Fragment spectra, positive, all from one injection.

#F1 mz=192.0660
strong (>30%): 108.0815 [C7H10N+ (C3O3 lost)] 192.0660 [precursor] 133.0654 [C9H9O+ (CHNO2 lost)] 164.0709 [C9H10NO2+ (CO lost)] 124.0399 [C6H6NO2+ (C4H4O lost)]
medium (5-30%): 105.0706 [C8H9+ (C2HNO3 lost)] 146.0605 [C9H8NO+ (CH2O2 lost)] 175.0876 133.1017 136.0760 [C8H10NO+ (C2O2 lost)] 80.0503 [C5H6N+ (C5H4O3 lost)] 118.0657 [C8H8N+ (C2H2O3 lost)] 122.0243 [C6H4NO2+ (C4H6O lost)] 91.0549 [C7H7+ (C3H3NO3 lost)]
Interpretation: Composition C10H10NO3+; not identified further. Retention 6.0 min.

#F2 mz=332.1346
strong (>30%): 107.0498 [C7H7O+] 153.0550 [C8H9O3+ (C6H13NO5 lost)]
medium (5-30%): 135.0445 [C8H7O2+ (C6H15NO6 lost)] 123.0446 [C7H7O2+] 85.0292 [C4H5O2+] 104.0714 108.0530 127.0395 [C6H7O3+] 154.0583 98.9849
weak (<5%): 109.0291 [C6H5O2+] 86.0972 97.0293 287.1395
Interpretation: Composition C14H22NO8+; not identified further. Retention 6.0 min.

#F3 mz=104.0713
strong (>30%): 87.0448 [C4H7O2+ (NH3 lost)] 79.0550 86.0608 [C4H8NO+ (H2O lost)] 58.0660 [C3H8N+ (CH2O2 lost)]
medium (5-30%): 69.0343 [C4H5O+ (H2O + NH3 lost)] 104.0714 [precursor] 60.0817 [C3H10N+ (CO2 lost)] 53.0395 88.0481 95.0499 87.0084 69.0707
Interpretation: Likely formula C4H9NO2 ([M+H]+, ion C4H10NO2+). Retention 6.1 min.
Ranked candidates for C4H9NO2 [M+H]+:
  13% gamma-Aminobutyric acid, NCCCC(=O)O
  87% none of these

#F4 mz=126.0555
strong (>30%): 126.0555 [precursor] 108.0451 [C6H6NO+ (H2O lost)]
medium (5-30%): 81.0343 [C5H5O+ (CH3NO lost)] 80.0503 [C5H6N+ (CH2O2 lost)] 109.0290 [C6H5O2+ (NH3 lost)] 109.0484
weak (<5%): 69.0343 [C4H5O+ (C2H3NO lost)] 85.0293 [C4H5O2+ (C2H3N lost)] 99.0446 53.0395 83.0498 84.9604 97.0291 71.0499
Interpretation: Composition C6H8NO2+; not identified further. Retention 6.1 min.

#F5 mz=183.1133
strong (>30%): 140.1075 [C8H14NO+ (HNCO lost)]
medium (5-30%): 99.0448 [C5H7O2+ (C4H8N2 lost)] 122.0970 [C8H12N+ (CH3NO2 lost)] 141.1109 123.0446 [C7H7O2+ (C2H8N2 lost)] 95.0499 [C6H7O+ (C3H8N2O lost)] 165.0914 183.1143 [precursor] 123.0811 [C8H11O+ (CH4N2O lost)] 137.0966 125.0603 [C7H9O2+ (C2H6N2 lost)] 81.0707 [C6H9+ (C3H6N2O2 lost)] 95.0864 [C7H11+ (C2H4N2O2 lost)] 71.0500 [C4H7O+ (C5H8N2O lost)]
Interpretation: Composition C9H15N2O2+; not identified further. Retention 6.1 min.

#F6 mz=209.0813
strong (>30%): 121.1018 [C9H13+ (C2O4 lost)] 177.0552 [C10H9O3+ (CH4O lost)] 149.0603 [C9H9O2+ (C2H4O2 lost)] 121.0655 [C8H9O+ (C3H4O3 lost)] 209.0802 [precursor] 107.0862 [C8H11+ (C3H2O4 lost)] 95.0500 [C6H7O+ (C5H6O3 lost)] 167.1436 93.0706 [C7H9+ (C4H4O4 lost)]
medium (5-30%): 83.0500 [C5H7O+ (C6H6O3 lost)] 106.0420 [C7H6O+•] 151.1122 191.0897 163.1486
Interpretation: Composition C11H13O4+; not identified further. May be an in-source fragment. Retention 6.2 min.

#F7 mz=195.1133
strong (>30%): 150.0554 [C8H8NO2+ (C2H7N lost)] 195.1142 [precursor] 178.1228 178.0499 150.0916 [C9H12NO+ (CH3NO lost)] 178.0864 [C10H12NO2+ (NH3 lost)] 177.1035 [C10H13N2O+ (H2O lost)] 135.0921 [C8H11N2+ (C2H4O2 lost)] 149.1077 [C9H13N2+ (CH2O2 lost)] 107.0498 [C7H7O+ (C3H8N2O lost)]
medium (5-30%): 89.0605 136.0761 [C8H10NO+ (C2H5NO lost)] 147.0919 [C9H11N2+ (CH4O2 lost)] 95.0499 [C6H7O+ (C4H8N2O lost)]
Interpretation: Composition C10H15N2O2+; not identified further. Retention 6.2 min.

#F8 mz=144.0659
strong (>30%): 144.0660 [precursor] 98.0608 [C5H8NO+ (CH2O2 lost)] 85.0292 [C4H5O2+ (C2H5NO lost)] 99.0448 [C5H7O2+ (CH3NO lost)]
medium (5-30%): 98.0972 126.0555 [C6H8NO2+ (H2O lost)] 69.0344 [C4H5O+ (C2H5NO2 lost)] 84.0452 [C4H6NO+ (C2H4O2 lost)] 127.0395 [C6H7O3+ (NH3 lost)] 81.0343 [C5H5O+ (CH5NO2 lost)] 97.0292 [C5H5O2+ (CH5NO lost)] 96.0451 [C5H6NO+ (CH4O2 lost)] 70.0660 [C4H8N+ (C2H2O3 lost)] 71.0500 [C4H7O+ (C2H3NO2 lost)]
Interpretation: Composition C6H10NO3+; not identified further. Retention 6.3 min.

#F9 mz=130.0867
strong (>30%): 84.0815 [C5H10N+ (CH2O2 lost)] 103.0549 130.0868 [precursor]
medium (5-30%): 85.0848 74.0973 [C4H12N+ (C2O2 lost)] 57.0708 [C4H9+ (C2H3NO2 lost)] 91.0549
weak (<5%): 95.0500 [C6H7O+ (H2O + NH3 lost)] 112.0763 [C6H10NO+ (H2O lost)] 84.0451 67.0551
Interpretation: Likely formula C6H11NO2 ([M+H]+, ion C6H12NO2+). Retention 6.3 min.

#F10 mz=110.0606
strong (>30%): 110.0607 [precursor]
medium (5-30%): 83.0499 [C5H7O+ (HCN lost)] 82.0659 [C5H8N+ (CO lost)]
weak (<5%): 55.0552 [C4H7+ (C2HNO lost)] 65.0395 [C5H5+ (CH3NO lost)] 68.0504 [C4H6N+ (C2H2O lost)] 83.0610 93.0454 69.0343 [C4H5O+ (C2H3N lost)] 93.0706 82.0378 55.0187 [C3H3O+ (C3H5N lost)] 67.0552 [C5H7+ (HNCO lost)] 67.0424
Interpretation: Composition C6H8NO+; not identified further. Retention 6.3 min.

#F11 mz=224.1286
strong (>30%): 99.0448 [C5H7O2+ (C7H11NO lost)] 149.0966 [C10H13O+ (C2H5NO2 lost)] 107.0862 [C8H11+ (C4H7NO3 lost)] 121.0654 [C8H9O+ (C4H9NO2 lost)] 183.1385
medium (5-30%): 109.0654 [C7H9O+ (C5H9NO2 lost)] 167.1072 [C10H15O2+ (C2H3NO lost)] 123.0811 [C8H11O+ (C4H7NO2 lost)] 71.0500 [C4H7O+ (C8H11NO2 lost)] 224.1286 [precursor] 208.0610 121.1017 [C9H13+ (C3H5NO3 lost)] 207.1367 165.1279 [C11H17O+ (CHNO2 lost)]
Interpretation: Composition C12H18NO3+; not identified further. Retention 6.4 min.

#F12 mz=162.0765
strong (>30%): 144.0660 [C6H10NO3+ (H2O lost)] 85.0292 [C4H5O2+ (C2H7NO2 lost)] 162.0767 [precursor] 60.0453 [C2H6NO+ (C4H6O3 lost)] 86.0245 [C3H4NO2+ (C3H8O2 lost)] 116.0711 [C5H10NO2+ (CH2O2 lost)]
medium (5-30%): 98.0608 [C5H8NO+ (CH2O2 + H2O lost)] 131.0497 126.0556 [C6H8NO2+ (2 H2O lost)] 69.0344 [C4H5O+ (C2H7NO3 lost)] 58.0297 [C2H4NO+ (C4H8O3 lost)] 103.0549 97.0292 [C5H5O2+ (CH7NO2 lost)] 134.0605
Interpretation: Composition C6H12NO4+; not identified further. Retention 6.4 min.
Ranked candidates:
  11% 2-amino-3,4,5,6-tetrahydroxyhexanal, NC(C=O)C(O)C(O)C(O)CO as [M+H-H2O]+
  5% Glucosamine, NC1C(O)OC(CO)C(O)C1O as [M+H-H2O]+
  3% 3-amino-2,3-dideoxy-scyllo-inosose, NC1CC(=O)C(O)C(O)C1O as [M+H]+
  81% none of these

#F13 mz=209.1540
strong (>30%): 167.1436 [C11H19O+ (C2H2O lost)] 83.0499 [C5H7O+ (C8H14O lost)] 121.0654 [C8H9O+ (C5H12O lost)] 151.1122 [C10H15O+ (C3H6O lost)] 209.1536 [precursor] 83.0863 [C6H11+ (C7H10O2 lost)] 55.0552 [C4H7+ (C9H14O2 lost)] 109.1019 [C8H13+ (C5H8O2 lost)] 107.0862 [C8H11+ (C5H10O2 lost)]
medium (5-30%): 121.1018 [C9H13+ (C4H8O2 lost)] 125.0966 [C8H13O+ (C5H8O lost)] 109.0655 [C7H9O+ (C6H12O lost)] 95.0498 [C6H7O+ (C7H14O lost)] 123.1174 [C9H15+ (C4H6O2 lost)]
Interpretation: Composition C13H21O2+; not identified further. Retention 6.4 min.

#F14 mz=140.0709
strong (>30%): 140.0710 [precursor] 122.0606 [C7H8NO+ (H2O lost)] 94.0658 [C6H8N+ (CH2O2 lost)] 95.0862
medium (5-30%): 95.0499 [C6H7O+ (CH3NO lost)] 67.0551 [C5H7+ (C2H3NO2 lost)] 81.0707 [C6H9+ (CHNO2 lost)] 112.0764 [C6H10NO+ (CO lost)] 81.0342 [C5H5O+ (C2H5NO lost)] 123.0557 113.0604 [C6H9O2+ (HCN lost)] 123.0641 71.0500 [C4H7O+ (C3H3NO lost)] 109.0291 [C6H5O2+ (CH5N lost)]
Interpretation: Composition C7H10NO2+; not identified further. Retention 6.5 min.

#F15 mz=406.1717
strong (>30%): 128.0711 167.0708 [C9H11O3+] 70.0659 107.0497 [C7H7O+]
medium (5-30%): 332.1341 121.0652 [C8H9O+] 84.0815 82.0660 209.1180 [C12H17O3+ (C5H11NO7 lost)] 86.0971 282.1343 [C14H20NO5+ (C3H8O5 lost)] 188.0923 [C8H14NO4+] 85.0289 [C4H5O2+] 127.0394 [C6H7O3+]
Interpretation: Composition C17H28NO10+; not identified further. Retention 6.6 min.

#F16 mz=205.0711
strong (>30%): 85.0292 [C4H5O2+ (C4H8O4 lost)] 69.0344 [C4H5O+ (C4H8O5 lost)] 81.0343 [C5H5O+ (C3H8O5 lost)] 97.0292 [C5H5O2+ (C3H8O4 lost)] 127.0396 [C6H7O3+ (C2H6O3 lost)] 149.0239 109.0290 [C6H5O2+ (C2H8O4 lost)] 116.0535 122.0687
medium (5-30%): 121.0653 99.0448 [C5H7O2+ (C3H6O4 lost)] 178.0868 188.0712 160.0760
Interpretation: Composition C8H13O6+; not identified further. Retention 6.6 min.

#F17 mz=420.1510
strong (>30%): 137.0602 [C8H9O2+] 130.0868 352.1612
medium (5-30%): 112.0763 385.1139 133.0501 [C5H9O4+] 69.0708 [C5H9+] 91.0550 [C7H7+] 115.0396 [C5H7O3+] 87.0447 [C4H7O2+] 179.0555 [C6H11O6+] 179.0712 [C10H11O3+] 138.0636 85.0292 [C4H5O2+]
Interpretation: Composition C17H26NO11+; not identified further. Retention 6.6 min.

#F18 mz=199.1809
strong (>30%): 74.0973 [C4H12N+ (C7H11NO lost)] 199.1812 [precursor] 100.0764 [C5H10NO+ (C6H13N lost)]
medium (5-30%): 93.0707 [C7H9+ (C4H14N2O lost)] 163.0872 121.0765 69.0708 [C5H9+ (C6H14N2O lost)] 135.0921 181.0995 81.0706 [C6H9+ (C5H14N2O lost)] 72.0452 [C3H6NO+ (C8H17N lost)] 79.0550 [C6H7+ (C5H16N2O lost)] 83.0863 [C6H11+ (C5H12N2O lost)] 143.0707
Interpretation: Composition C11H23N2O+; not identified further. May be an in-source fragment. Retention 6.7 min.

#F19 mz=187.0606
strong (>30%): 187.0608 [precursor] 85.0292 [C4H5O2+ (C4H6O3 lost)] 81.0343 [C5H5O+ (C3H6O4 lost)] 146.0606 127.0396 [C6H7O3+ (C2H4O2 lost)] 69.0344 [C4H5O+ (C4H6O4 lost)]
medium (5-30%): 118.0658 99.0448 [C5H7O2+ (C3H4O3 lost)] 109.0291 [C6H5O2+ (C2H6O3 lost)] 88.0223 144.0813 83.0135 [C4H3O2+ (C4H8O3 lost)] 97.0292 [C5H5O2+ (C3H6O3 lost)] 170.0604
Interpretation: Composition C8H11O5+; not identified further. Retention 6.7 min.
Ranked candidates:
  15% CC(=O)OC1C2OCC(O2)C(O)C1O as [M+H-H2O]+
  12% CC(=O)OC1C(O)C2COC(O2)C1O as [M+H-H2O]+
  3% CC(=O)OC1C2OCC(O2)C2OC21 as [M+H]+
  70% none of these

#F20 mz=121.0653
strong (>30%): 121.0656 [precursor] 93.0707 [C7H9+ (CO lost)] 91.0550 [C7H7+ (CH2O lost)] 105.0706
medium (5-30%): 94.0659 103.0549 [C8H7+ (H2O lost)] 79.0551 [C6H7+ (C2H2O lost)] 67.0551 [C5H7+ (C3H2O lost)] 95.0499 [C6H7O+ (C2H2 lost)] 81.0342 [C5H5O+ (C3H4 lost)] 53.0395 [C4H5+ (C4H4O lost)] 94.0739 93.0457 80.0503
Interpretation: Composition C8H9O+; not identified further. Retention 6.7 min.

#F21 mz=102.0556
strong (>30%): 102.0556 [precursor] 60.0453 [C2H6NO+ (C2H2O lost)]
medium (5-30%): 84.0816 85.0292 [C4H5O2+ (NH3 lost)] 56.0504 [C3H6N+ (CH2O2 lost)] 74.0609 [C3H8NO+ (CO lost)] 86.0972 87.0685 84.0452 [C4H6NO+ (H2O lost)] 85.0655 58.0660 [C3H8N+ (CO2 lost)] 86.0606 74.0973
weak (<5%): 59.0499 [C3H7O+ (HNCO lost)]
Interpretation: Composition C4H8NO2+; not identified further. Retention 6.9 min.

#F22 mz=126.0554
strong (>30%): 126.0555 [precursor] 108.0451 [C6H6NO+ (H2O lost)]
medium (5-30%): 80.0503 [C5H6N+ (CH2O2 lost)] 81.0343 [C5H5O+ (CH3NO lost)] 109.0485
weak (<5%): 109.0291 [C6H5O2+ (NH3 lost)] 69.0345 [C4H5O+ (C2H3NO lost)] 53.0394 85.0291 98.0607
Interpretation: Composition C6H8NO2+; not identified further. Retention 6.9 min.

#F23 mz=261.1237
strong (>30%): 98.0607 [C5H8NO+ (C9H9NO2 lost)] 126.0555 [C6H8NO2+ (C8H9NO lost)] 243.1134 [C14H15N2O2+ (H2O lost)]
medium (5-30%): 116.0712 [C5H10NO2+ (C9H7NO lost)] 70.0660 [C4H8N+ (C10H9NO3 lost)] 244.1169 87.0448 [C4H7O2+ (C10H10N2O lost)] 99.0640 130.0655 [C9H8N+ (C5H9NO3 lost)]
weak (<5%): 225.1030 261.1251 [precursor] 127.0592
Interpretation: Composition C14H17N2O3+; not identified further. Retention 7.0 min.

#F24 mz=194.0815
strong (>30%): 166.0868 [C9H12NO2+ (CO lost)] 107.0498 [C7H7O+ (C3H5NO2 lost)] 87.0448 [C4H7O2+ (C6H5NO lost)] 108.0450 [C6H6NO+ (C4H6O2 lost)] 163.0759 167.0707 [C9H11O3+ (HCN lost)] 136.0762 [C8H10NO+ (C2H2O2 lost)]
medium (5-30%): 148.0762 [C9H10NO+ (CH2O2 lost)] 135.0808 [C9H11O+ (CHNO2 lost)] 80.0501 [C5H6N+ (C5H6O3 lost)] 194.0819 [precursor] 177.0545 106.0656 [C7H8N+ (C3H4O3 lost)] 167.0899
Interpretation: Composition C10H12NO3+; not identified further. Retention 7.1 min.

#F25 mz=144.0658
strong (>30%): 144.0660 [precursor] 98.0608 [C5H8NO+ (CH2O2 lost)] 85.0292 [C4H5O2+ (C2H5NO lost)]
medium (5-30%): 98.0971 126.0555 [C6H8NO2+ (H2O lost)] 117.0705 99.0448 [C5H7O2+ (CH3NO lost)] 69.0344 [C4H5O+ (C2H5NO2 lost)] 84.0451 [C4H6NO+ (C2H4O2 lost)] 70.0660 [C4H8N+ (C2H2O3 lost)] 97.0292 [C5H5O2+ (CH5NO lost)] 127.0395 [C6H7O3+ (NH3 lost)] 96.0452 [C5H6NO+ (CH4O2 lost)] 81.0343 [C5H5O+ (CH5NO2 lost)]
Interpretation: Composition C6H10NO3+; not identified further. Retention 7.1 min.

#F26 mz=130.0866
strong (>30%): 84.0815 [C5H10N+ (CH2O2 lost)] 130.0868 [precursor]
medium (5-30%): 85.0848 103.0549 74.0973 [C4H12N+ (C2O2 lost)]
weak (<5%): 91.0549 57.0709 [C4H9+ (C2H3NO2 lost)] 95.0499 [C6H7O+ (H2O + NH3 lost)] 112.0764 [C6H10NO+ (H2O lost)] 67.0551 70.0659 84.0451
Interpretation: Composition C6H12NO2+; not identified further. Retention 7.1 min.

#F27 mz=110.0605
strong (>30%): 110.0607 [precursor]
medium (5-30%): 83.0499 [C5H7O+ (HCN lost)] 82.0659 [C5H8N+ (CO lost)]
weak (<5%): 55.0552 [C4H7+ (C2HNO lost)] 68.0504 [C4H6N+ (C2H2O lost)] 65.0395 [C5H5+ (CH3NO lost)] 93.0456 83.0610 69.0344 [C4H5O+ (C2H3N lost)] 67.0552 [C5H7+ (HNCO lost)] 67.0425 82.0532 93.0706 55.0187 [C3H3O+ (C3H5N lost)]
Interpretation: Composition C6H8NO+; not identified further. Retention 7.1 min.

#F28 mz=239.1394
strong (>30%): 221.1290 [C12H17N2O2+ (H2O lost)] 175.1236 [C11H15N2+ (CH2O2 + H2O lost)] 239.1396 [precursor]
medium (5-30%): 107.0610 [C6H7N2+ (C6H12O3 lost)] 222.1324 69.0707 [C5H9+ (C7H10N2O3 lost)] 176.1271 89.0605
weak (<5%): 196.0954
Interpretation: Likely formula C12H18N2O3 ([M+H]+, ion C12H19N2O3+). Retention 7.1 min.

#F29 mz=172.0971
strong (>30%): 104.0349 [C3H6NO3+ (C5H8 lost)] 69.0707 [C5H9+ (C3H5NO3 lost)] 86.0972 [C5H12N+ (C3H2O3 lost)] 172.0973 [precursor]
medium (5-30%): 112.0763 [C6H10NO+ (C2H4O2 lost)] 126.0555 [C6H8NO2+ (C2H6O lost)] 154.0862 [C8H12NO2+ (H2O lost)] 116.0348 [C4H6NO3+ (C4H8 lost)] 84.0816 [C5H10N+ (C3H4O3 lost)] 70.0741 131.0858 67.0551 [C5H7+ (C3H7NO3 lost)] 95.0499 [C6H7O+ (C2H7NO2 lost)] 95.0612
Interpretation: Composition C8H14NO3+; not identified further. Retention 7.1 min.

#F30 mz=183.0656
strong (>30%): 123.0446 [C7H7O2+ (C2H4O2 lost)] 95.0499 [C6H7O+ (C3H4O3 lost)] 140.0472 [C7H8O3+•] 155.0707 [C8H11O3+ (CO lost)]
medium (5-30%): 123.0810 183.0655 [precursor] 166.0865 124.0477 67.0551 [C5H7+ (C4H4O4 lost)] 137.0604 [C8H9O2+ (CH2O2 lost)] 131.9748 95.0863 [C7H11+ (C2O4 lost)] 96.0532 138.0918
Interpretation: Likely formula C9H10O4 ([M+H]+, ion C9H11O4+). Retention 7.1 min.
Ranked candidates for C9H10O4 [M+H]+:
  14% Syringaldehyde, COc1cc(C=O)cc(OC)c1O
  3% 5-hydroxy-2,4-dimethoxybenzaldehyde, COc1cc(OC)c(C=O)cc1O
  3% 4-hydroxy-2,5-dimethoxybenzaldehyde, COc1cc(C=O)c(OC)cc1O
  80% none of these

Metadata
Organism: Cyrtopodium glutiniferum
MS platform: Q Exactive Plus
Preparation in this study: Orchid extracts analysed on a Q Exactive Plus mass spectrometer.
Study: Cyrtopodium glutiniferum Atlantic Forest
